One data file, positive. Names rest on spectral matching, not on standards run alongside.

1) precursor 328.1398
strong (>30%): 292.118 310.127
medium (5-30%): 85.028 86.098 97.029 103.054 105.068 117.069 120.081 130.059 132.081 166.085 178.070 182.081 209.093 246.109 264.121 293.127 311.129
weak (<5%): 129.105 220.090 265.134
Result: Likely formula C15H21NO7 ([M+H]+, ion C15H22NO7+). Confidence 0.99. Observed at 33 s.
Assigned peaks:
  85.028 C4H5O2+
  97.029 C5H5O2+
  103.054 C8H7+
  117.069 C9H9+
  132.081 C9H10N+
  178.070 C6H12NO5+
  182.081 C9H12NO3+
  292.118 C15H18NO5+ (2 H2O lost)
  310.127 C15H20NO6+ (H2O lost)
Structure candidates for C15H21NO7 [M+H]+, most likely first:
  0.16 O=CC(NC(Cc1ccccc1)C(=O)O)C(O)C(O)C(O)CO
  0.07 O=CC(O)C(O)C(O)C(O)CNC(Cc1ccccc1)C(=O)O (in silico)
  0.77 something else

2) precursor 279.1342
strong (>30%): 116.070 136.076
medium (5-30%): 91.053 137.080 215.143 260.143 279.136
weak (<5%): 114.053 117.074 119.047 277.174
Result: Putatively tyrosyl-proline (C14H18N2O4, [M+H]+): C1(C(=O)O)CCCN1C(=O)C(N)Cc1ccc(O)cc1. Compound class: Carboxylic acids and derivatives. Observed at 38 s.
Assigned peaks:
  116.070 C5H10NO2+ from *N1CCCC1C(=O)O
  136.076 C8H10NO+ tyrosine immonium
  279.136 precursor

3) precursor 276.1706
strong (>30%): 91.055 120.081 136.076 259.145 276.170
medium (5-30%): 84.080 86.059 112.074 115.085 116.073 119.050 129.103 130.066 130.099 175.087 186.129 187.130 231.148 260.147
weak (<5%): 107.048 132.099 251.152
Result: The ion is C15H22N3O2+. Likely class: Carboxylic acids and derivatives. Confidence 1.00. Observed at 38 s.
Assigned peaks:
  84.080 C5H10N+
  86.059 C4H8NO+
  91.055 C7H7+
  107.048 C7H7O+
  119.050 C8H7O+
  130.066 C9H8N+
  136.076 C8H10NO+
  175.087 C10H11N2O+
  231.148 C14H19N2O+ (CH3NO lost)
  259.145 C15H19N2O2+ (NH3 lost)
  276.170 precursor
Structure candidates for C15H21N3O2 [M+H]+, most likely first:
  0.41 3-(4-aminobutyl)-6-benzylpiperazine-2,5-dione, NCCCCC1NC(=O)C(Cc2ccccc2)NC1=O
  0.59 something else

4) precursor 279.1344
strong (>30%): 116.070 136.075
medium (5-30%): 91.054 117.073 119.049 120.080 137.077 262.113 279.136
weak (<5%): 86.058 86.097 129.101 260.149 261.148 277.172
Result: C14H18N2O4, [M+H]+: tyrosyl-proline or an isomer (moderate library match). c1cc(O)ccc1CC(N)C(=O)N1CCCC1C(=O)O. Belongs to Carboxylic acids and derivatives. Observed at 39 s.
Assigned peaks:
  86.097 C5H12N+
  91.054 C7H7+
  116.070 C5H10NO2+
  119.049 C8H7O+
  136.075 C8H10NO+
  279.136 precursor

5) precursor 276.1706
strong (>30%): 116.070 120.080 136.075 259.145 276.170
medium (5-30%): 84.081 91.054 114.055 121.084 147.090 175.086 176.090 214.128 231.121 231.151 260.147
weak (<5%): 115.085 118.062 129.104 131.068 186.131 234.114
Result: The ion is C15H22N3O2+. Likely class: Carboxylic acids and derivatives. Confidence 0.99. Observed at 39 s.
Assigned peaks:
  84.081 C5H10N+
  91.054 C7H7+
  114.055 C5H8NO2+
  116.070 C5H10NO2+
  136.075 C8H10NO+
  175.086 C10H11N2O+
  259.145 C15H19N2O2+ (NH3 lost)
  276.170 precursor
Structure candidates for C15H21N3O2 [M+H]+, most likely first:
  0.22 3-(4-aminobutyl)-6-benzylpiperazine-2,5-dione, NCCCCC1NC(=O)C(Cc2ccccc2)NC1=O
  0.06 CC(C)C1(C)N=C(C(N)Cc2ccc(O)cc2)NC1=O
  0.72 something else

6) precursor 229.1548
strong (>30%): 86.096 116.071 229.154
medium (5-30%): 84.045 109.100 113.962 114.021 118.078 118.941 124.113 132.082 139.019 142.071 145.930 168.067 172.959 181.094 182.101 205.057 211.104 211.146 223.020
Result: Likely formula C11H20N2O3 ([M+H]+, ion C11H21N2O3+). Likely class: Carboxylic acids and derivatives. Confidence 0.97. Observed at 45 s.
Assigned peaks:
  86.096 C5H12N+
  116.071 C5H10NO2+
  229.154 precursor
Structure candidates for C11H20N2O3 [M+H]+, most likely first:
  0.21 H-Ile-Pro-OH, CCC(C)C(N)C(=O)N1CCCC1C(=O)O
  0.08 Leucylproline, CC(C)CC(N)C(=O)N1CCCC1C(=O)O
  0.71 something else

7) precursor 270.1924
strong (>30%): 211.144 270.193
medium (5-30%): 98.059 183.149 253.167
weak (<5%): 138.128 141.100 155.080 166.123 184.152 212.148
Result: Likely formula C12H23N5O2 ([M+H]+, ion C12H24N5O2+). Likely class: Carboxylic acids and derivatives. Confidence 0.97. Observed at 46 s.
Assigned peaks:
  98.059 C5H8NO+
  138.128 C9H16N+
  155.080 C7H11N2O2+
  166.123 C10H16NO+
  183.149 C10H19N2O+ (C2H5N3O lost)
  211.144 C11H19N2O2+ (CH5N3 lost)
  270.193 precursor
Structure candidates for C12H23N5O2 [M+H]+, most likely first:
  0.44 cyclo(L-Leu-Arg), CC(C)CC1NC(=O)C(CCCNC(=N)N)NC1=O
  0.07 CCC(C)C1NC(=O)C(CCCNC(=N)N)NC1=O (in silico)
  0.49 something else

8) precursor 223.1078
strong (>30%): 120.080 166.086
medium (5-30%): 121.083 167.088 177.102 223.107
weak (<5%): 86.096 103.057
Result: Level 2: Glycyl-L-phenylalanine | C11H14N2O3 | [M+H]+ | C(Cc1ccccc1)(NC(=O)CN)C(=O)O Stereochemistry is not determined. (Carboxylic acids and derivatives). Observed at 47 s.
Assigned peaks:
  166.086 C9H12NO2+ from *NC(Cc1ccccc1)C(=O)O
  177.102 C10H13N2O+ (CH2O2 lost)
  223.107 precursor

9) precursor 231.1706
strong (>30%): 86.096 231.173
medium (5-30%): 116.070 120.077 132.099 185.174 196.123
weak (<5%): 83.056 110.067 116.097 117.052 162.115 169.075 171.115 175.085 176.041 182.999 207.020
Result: Likely formula C11H22N2O3 ([M+H]+, ion C11H23N2O3+). Likely class: Carboxylic acids and derivatives. Confidence 0.95. Observed at 47 s.
Assigned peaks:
  86.096 C5H12N+
  116.070 C5H10NO2+

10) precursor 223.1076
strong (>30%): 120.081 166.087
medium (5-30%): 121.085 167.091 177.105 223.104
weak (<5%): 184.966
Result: [M+H]+ of Glycyl-L-phenylalanine (C11H14N2O3); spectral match. NCC(=O)NC(Cc1ccccc1)C(=O)O. Belongs to Carboxylic acids and derivatives. Observed at 49 s.
Assigned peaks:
  166.087 C9H12NO2+ from *NC(Cc1ccccc1)C(=O)O

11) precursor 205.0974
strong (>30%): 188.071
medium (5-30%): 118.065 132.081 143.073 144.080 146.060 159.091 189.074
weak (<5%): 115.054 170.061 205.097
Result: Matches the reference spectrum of Tryptophan. Formula C11H12N2O2, ion [M+H]+, structure NC(Cc1c[nH]c2ccccc12)C(=O)O. Ambiguous: O=C(O)CNCc1c[nH]c2ccccc12 fits too. Class: Organoheterocyclic compounds / Indoles and derivatives. Observed at 49 s.
Assigned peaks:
  115.054 C9H7+ (C2H6N2O2 lost)
  118.065 C8H8N+ (C3H5NO2 lost)
  132.081 C9H10N+ (C2H3NO2 lost)
  144.080 C10H10N+ (CH3NO2 lost)
  146.060 C9H8NO+ (C2H5NO lost)
  159.091 C10H11N2+ (CH2O2 lost)
  188.071 C11H10NO2+ (NH3 lost)
  205.097 precursor

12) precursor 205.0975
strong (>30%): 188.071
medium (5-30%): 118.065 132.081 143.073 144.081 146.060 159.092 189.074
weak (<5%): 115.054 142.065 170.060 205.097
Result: Tryptophan, C11H12N2O2, [M+H]+, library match (level 2). SMILES NC(Cc1c[nH]c2ccccc12)C(=O)O Ambiguous: O=C(O)CNCc1c[nH]c2ccccc12 fits too. Compound class: Organoheterocyclic compounds / Indoles and derivatives. Observed at 50 s.
Assigned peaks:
  115.054 C9H7+ (C2H6N2O2 lost)
  118.065 C8H8N+ (C3H5NO2 lost)
  132.081 C9H10N+ (C2H3NO2 lost)
  142.065 C10H8N+ (CH5NO2 lost)
  144.081 C10H10N+ (CH3NO2 lost)
  146.060 C9H8NO+ (C2H5NO lost)
  159.092 C10H11N2+ (CH2O2 lost)
  170.060 C11H8NO+ (H2O + NH3 lost)
  188.071 C11H10NO2+ (NH3 lost)
  205.097 precursor

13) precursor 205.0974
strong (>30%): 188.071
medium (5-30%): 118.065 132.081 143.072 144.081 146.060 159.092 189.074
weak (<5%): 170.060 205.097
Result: [M+H]+ of Tryptophan (C11H12N2O2); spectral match. c1[nH]c2ccccc2c1CC(N)C(=O)O Ambiguous: O=C(O)CNCc1c[nH]c2ccccc12 fits too. Class: Indoles and derivatives. Observed at 51 s.
Assigned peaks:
  118.065 C8H8N+ (C3H5NO2 lost)
  132.081 C9H10N+ (C2H3NO2 lost)
  144.081 C10H10N+ (CH3NO2 lost)
  146.060 C9H8NO+ (C2H5NO lost)
  159.092 C10H11N2+ (CH2O2 lost)
  170.060 C11H8NO+ (H2O + NH3 lost)
  188.071 C11H10NO2+ (NH3 lost)
  205.097 precursor

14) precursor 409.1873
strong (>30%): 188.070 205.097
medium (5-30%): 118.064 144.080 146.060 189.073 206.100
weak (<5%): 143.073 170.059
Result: The ion is C22H25N4O4+. Likely class: Indoles and derivatives. Confidence 0.99. Observed at 51 s.
Assigned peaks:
  144.080 C10H10N+
  146.060 C9H8NO+
  188.070 C11H10NO2+
  205.097 C11H13N2O2+

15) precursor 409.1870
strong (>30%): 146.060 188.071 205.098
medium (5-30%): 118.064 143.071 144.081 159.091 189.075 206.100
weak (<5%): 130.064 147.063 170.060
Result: The ion is C22H25N4O4+. Likely class: Indoles and derivatives. Confidence 0.99. Observed at 52 s.
Assigned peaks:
  143.071 C7H11O3+
  144.081 C10H10N+
  146.060 C9H8NO+
  159.091 C10H11N2+
  188.071 C11H10NO2+
Structure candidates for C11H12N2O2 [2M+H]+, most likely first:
  0.30 Tryptophan, NC(Cc1c[nH]c2ccccc12)C(=O)O
  0.70 something else

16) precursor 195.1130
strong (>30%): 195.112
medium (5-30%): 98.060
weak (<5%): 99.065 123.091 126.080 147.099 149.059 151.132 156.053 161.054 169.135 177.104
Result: The ion is C10H15N2O2+. Confidence 0.92. Observed at 52 s.
Assigned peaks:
  98.060 C5H8NO+ (C5H7NO lost)
  123.091 C7H11N2+ (C3H4O2 lost)
  149.059 C9H9O2+ (CH6N2 lost)
  195.112 precursor

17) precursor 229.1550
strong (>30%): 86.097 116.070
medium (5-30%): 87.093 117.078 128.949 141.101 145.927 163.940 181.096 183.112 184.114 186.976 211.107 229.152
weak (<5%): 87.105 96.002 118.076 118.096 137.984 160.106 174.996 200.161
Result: Likely formula C11H20N2O3 ([M+H]+, ion C11H21N2O3+). Likely class: Carboxylic acids and derivatives. Confidence 0.97. Observed at 52 s.
Assigned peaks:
  86.097 C5H12N+
  116.070 C5H10NO2+
  141.101 C7H13N2O+ (C4H8O2 lost)
  181.096 C9H13N2O2+ (C2H8O lost)
  183.112 C9H15N2O2+ (C2H6O lost)
  229.152 precursor
Structure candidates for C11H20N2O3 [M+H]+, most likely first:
  0.18 H-Ile-Pro-OH, CCC(C)C(N)C(=O)N1CCCC1C(=O)O
  0.14 Leucylproline, CC(C)CC(N)C(=O)N1CCCC1C(=O)O
  0.68 something else

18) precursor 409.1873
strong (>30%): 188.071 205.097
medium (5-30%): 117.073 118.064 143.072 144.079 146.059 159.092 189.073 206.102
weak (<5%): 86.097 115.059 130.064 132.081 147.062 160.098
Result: The ion is C22H25N4O4+. Likely class: Indoles and derivatives. Confidence 0.99. Observed at 53 s.
Assigned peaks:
  118.064 C8H8N+
  146.059 C9H8NO+
  159.092 C10H11N2+
  188.071 C11H10NO2+
  205.097 C11H13N2O2+

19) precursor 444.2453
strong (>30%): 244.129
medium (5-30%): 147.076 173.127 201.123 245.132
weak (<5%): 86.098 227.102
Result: Likely formula C19H33N5O7 ([M+H]+, ion C19H34N5O7+). Confidence 0.97. Observed at 55 s.
Assigned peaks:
  147.076 C5H11N2O3+
  173.127 C8H17N2O2+
  201.123 C9H17N2O3+
  244.129 C10H18N3O4+
Structure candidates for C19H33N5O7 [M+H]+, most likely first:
  0.13 CCC(C)C(NC(=O)C(N)CO)C(=O)N1CCCC1C(=O)NC(CCC(N)=O)C(=O)O (in silico)
  0.06 CC(C)CC(NC(=O)C(N)CO)C(=O)N1CCCC1C(=O)NC(CCC(N)=O)C(=O)O (in silico)
  0.81 something else

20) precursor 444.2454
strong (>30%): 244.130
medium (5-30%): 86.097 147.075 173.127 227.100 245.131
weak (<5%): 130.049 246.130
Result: Likely formula C19H33N5O7 ([M+H]+, ion C19H34N5O7+). Confidence 0.96. Observed at 56 s.
Assigned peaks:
  86.097 C5H12N+
Structure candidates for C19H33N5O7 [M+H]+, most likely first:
  0.13 CCC(C)C(NC(=O)C(N)CO)C(=O)N1CCCC1C(=O)NC(CCC(N)=O)C(=O)O (in silico)
  0.06 CC(C)CC(NC(=O)C(N)CO)C(=O)N1CCCC1C(=O)NC(CCC(N)=O)C(=O)O (in silico)
  0.81 something else

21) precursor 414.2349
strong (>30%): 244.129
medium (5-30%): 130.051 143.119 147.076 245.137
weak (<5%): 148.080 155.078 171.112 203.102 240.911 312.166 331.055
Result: Likely formula C18H31N5O6 ([M+H]+, ion C18H32N5O6+). Likely class: Polypeptides. Confidence 0.91. Observed at 67 s.
Assigned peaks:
  143.119 C7H15N2O+
  147.076 C5H11N2O3+
  203.102 C8H15N2O4+
  244.129 C10H18N3O4+
Structure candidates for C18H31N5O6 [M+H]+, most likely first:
  0.11 CCC(C)C(NC(=O)CN)C(=O)N1CCCC1C(=O)NC(CCC(N)=O)C(=O)O (in silico)
  0.05 CC(C)CC(NC(=O)CN)C(=O)N1CCCC1C(=O)NC(CCC(N)=O)C(=O)O (in silico)
  0.84 something else

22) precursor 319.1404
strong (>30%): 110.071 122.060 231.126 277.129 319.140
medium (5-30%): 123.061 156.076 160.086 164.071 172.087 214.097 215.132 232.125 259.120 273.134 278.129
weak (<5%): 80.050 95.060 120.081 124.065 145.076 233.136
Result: Likely formula C15H18N4O4 ([M+H]+, ion C15H19N4O4+). Likely class: Carboxylic acids and derivatives. Confidence 0.90. Observed at 78 s.
Assigned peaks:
  80.050 C5H6N+
  95.060 C5H7N2+
  110.071 C5H8N3+
  122.060 C7H8NO+
  145.076 C9H9N2+
  156.076 C6H10N3O2+
  160.086 C9H10N3+
  164.071 C9H10NO2+
  172.087 C10H10N3+
  214.097 C12H12N3O+
  231.126 C14H17NO2+•
  273.134 C14H17N4O2+ (CH2O2 lost)
  277.129 C13H17N4O3+ (C2H2O lost)
  319.140 precursor
Structure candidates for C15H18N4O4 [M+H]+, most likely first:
  0.17 CC(=O)c1cccn1CCC(=O)NC(Cc1cnc[nH]1)C(=O)O (in silico)
  0.83 something else

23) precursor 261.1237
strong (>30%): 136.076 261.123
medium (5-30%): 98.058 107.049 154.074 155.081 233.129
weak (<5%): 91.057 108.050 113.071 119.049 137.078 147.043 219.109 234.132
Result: [M+H]+ of C14H16N2O3. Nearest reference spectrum cyclo(tyrosyl-prolyl), O=C1C(Cc2ccc(O)cc2)N=C(O)C2CCCN12; the fit is partial, so an isomer is as likely. Class: Carboxylic acids and derivatives. Observed at 89 s.
Assigned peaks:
  107.049 C7H7O+
  113.071 C5H9N2O+
  119.049 C8H7O+
  136.076 C8H10NO+
  147.043 C9H7O2+
  154.074 C7H10N2O2+•
  155.081 C7H11N2O2+
  233.129 C13H17N2O2+ (CO lost)
  261.123 precursor

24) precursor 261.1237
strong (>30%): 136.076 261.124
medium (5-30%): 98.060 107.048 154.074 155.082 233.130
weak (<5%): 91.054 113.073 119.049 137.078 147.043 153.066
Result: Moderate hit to cyclo(tyrosyl-prolyl), O=C1C(Cc2ccc(O)cc2)N=C(O)C2CCCN12; C14H16N2O3 as [M+H]+. The formula is firmer than the structure. (Organic acids and derivatives / Carboxylic acids and derivatives). Observed at 90 s.
Assigned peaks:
  98.060 C5H8NO+
  107.048 C7H7O+
  119.049 C8H7O+
  136.076 C8H10NO+
  147.043 C9H7O2+
  154.074 C7H10N2O2+•
  155.082 C7H11N2O2+
  261.124 precursor

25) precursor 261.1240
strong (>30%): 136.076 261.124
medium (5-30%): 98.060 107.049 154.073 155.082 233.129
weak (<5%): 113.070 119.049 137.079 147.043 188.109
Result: Level 3: C14H16N2O3 | [M+H]+ | cyclo(tyrosyl-prolyl) or isomer | O=C1C(Cc2ccc(O)cc2)N=C(O)C2CCCN12. Class: Organic acids and derivatives / Carboxylic acids and derivatives. Observed at 92 s.
Assigned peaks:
  98.060 C5H8NO+
  107.049 C7H7O+
  119.049 C8H7O+
  136.076 C8H10NO+
  147.043 C9H7O2+
  154.073 C7H10N2O2+•
  155.082 C7H11N2O2+
  233.129 C13H17N2O2+ (CO lost)
  261.124 precursor

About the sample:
Source given for the study: Homo sapiens
Mass spectrometer: maXis
Sample metadata: material: culture supernatant; extract: SPE, 100% methanol elution; setting: aerobic; medium: reinforced clostridial medium; method: C18 reverse phase, positive ESI, maXis Impact HD; strain: Rothia dentocariosa M567
Dataset: HMP cultures full set
